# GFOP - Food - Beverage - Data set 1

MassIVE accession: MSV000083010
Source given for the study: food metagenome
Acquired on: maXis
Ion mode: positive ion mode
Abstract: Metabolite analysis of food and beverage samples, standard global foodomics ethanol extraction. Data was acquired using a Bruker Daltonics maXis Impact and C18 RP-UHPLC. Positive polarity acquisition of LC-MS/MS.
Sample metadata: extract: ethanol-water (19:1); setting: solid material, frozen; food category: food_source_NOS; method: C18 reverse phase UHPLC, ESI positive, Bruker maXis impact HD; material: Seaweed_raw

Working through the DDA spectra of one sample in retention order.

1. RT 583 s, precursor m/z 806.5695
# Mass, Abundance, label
146.982, 15, 
184.073, 100, C5H15NO4P+
185.077, 4, 
605.550, 3, 
625.517, 5, 
627.532, 5, 
749.509, 4, 
751.520, 7, 
806.570, 8, precursor
Assignment: Likely formula C46H80NO8P ([M+H]+, ion C46H81NO8P+). Likely class: Glycerophospholipids.

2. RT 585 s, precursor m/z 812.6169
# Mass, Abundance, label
146.982, 15, 
184.073, 100, C5H15NO4P+
185.076, 7, 
605.550, 6, C39H73O4+
627.531, 8, 
628.535, 3, 
629.551, 4, 
751.523, 11, 
752.528, 5, 
810.598, 21, 
812.616, 9, precursor
Assignment: Likely formula C46H86NO8P ([M+H]+, ion C46H87NO8P+). Likely class: Glycerophospholipids.

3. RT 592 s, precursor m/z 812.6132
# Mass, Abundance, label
146.981, 11, C2H5NaO4P+
184.074, 100, 
185.077, 6, 
605.548, 3, 
627.530, 5, 
751.525, 7, 
752.528, 3, 
810.598, 12, 
812.617, 10, precursor
Assignment: The ion is C44H88NNaO8P+. This ion alone may not settle the call.

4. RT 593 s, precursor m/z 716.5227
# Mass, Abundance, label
95.087, 4, 
184.075, 4, 
239.240, 6, 
263.235, 5, 
306.279, 6, C20H36NO+
308.290, 3, 
337.278, 4, 
575.504, 100, C37H67O4+
576.508, 39, 
577.510, 12, 
579.529, 3, 
Assignment: Level 3: PE 34:2 | C39H74NO8P | [M+H]+. Only the total of carbons and double bonds is known.

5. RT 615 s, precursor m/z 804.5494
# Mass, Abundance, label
146.982, 31, C2H5NaO4P+
184.074, 100, 
185.079, 5, 
599.499, 5, C37H68NaO4+
621.486, 28, 
622.487, 15, 
625.511, 7, 
627.541, 5, 
633.518, 6, 
745.480, 25, C41H71NaO8P+
746.484, 12, 
749.510, 10, 
751.526, 7, 
804.552, 38, precursor
Assignment: The ion is C44H80NNaO8P+. Likely class: Glycerophospholipids.

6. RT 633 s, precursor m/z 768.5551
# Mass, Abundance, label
123.114, 4, 
184.073, 40, C5H15NO4P+
195.004, 6, 
203.180, 4, C15H23+
263.238, 3, 
267.268, 3, 
306.283, 4, 
341.305, 26, C21H41O3+
342.311, 6, 
627.535, 100, C41H71O4+
628.537, 43, 
629.545, 7, 
631.565, 64, C41H75O4+
632.569, 26, 
Assignment: The ion is C43H79NO8P+. Likely class: Glycerophospholipids.

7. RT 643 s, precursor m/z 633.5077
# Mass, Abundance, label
95.087, 5, 
239.233, 3, 
355.283, 12, C19H40NaO4+
377.268, 13, C21H38NaO4+
383.313, 11, C21H44NaO4+
384.323, 4, 
405.297, 7, C23H42NaO4+
523.471, 18, 
524.476, 3, 
545.463, 7, 
633.507, 100, precursor
Assignment: Likely formula C37H70O6 ([M+Na]+, ion C37H70NaO6+). Likely class: Glycerolipids.

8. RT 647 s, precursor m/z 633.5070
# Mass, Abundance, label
211.208, 2, 
264.268, 3, 
327.256, 3, 
355.286, 11, C21H39O4+
356.286, 2, 
377.269, 6, 
383.317, 9, C23H43O4+
384.321, 3, 
405.297, 4, C23H42NaO4+
523.469, 7, C31H64NaO4+
524.473, 5, 
545.453, 7, C33H62NaO4+
546.461, 2, 
633.508, 100, precursor
Assignment: Likely formula C37H70O6 ([M+Na]+, ion C37H70NaO6+).
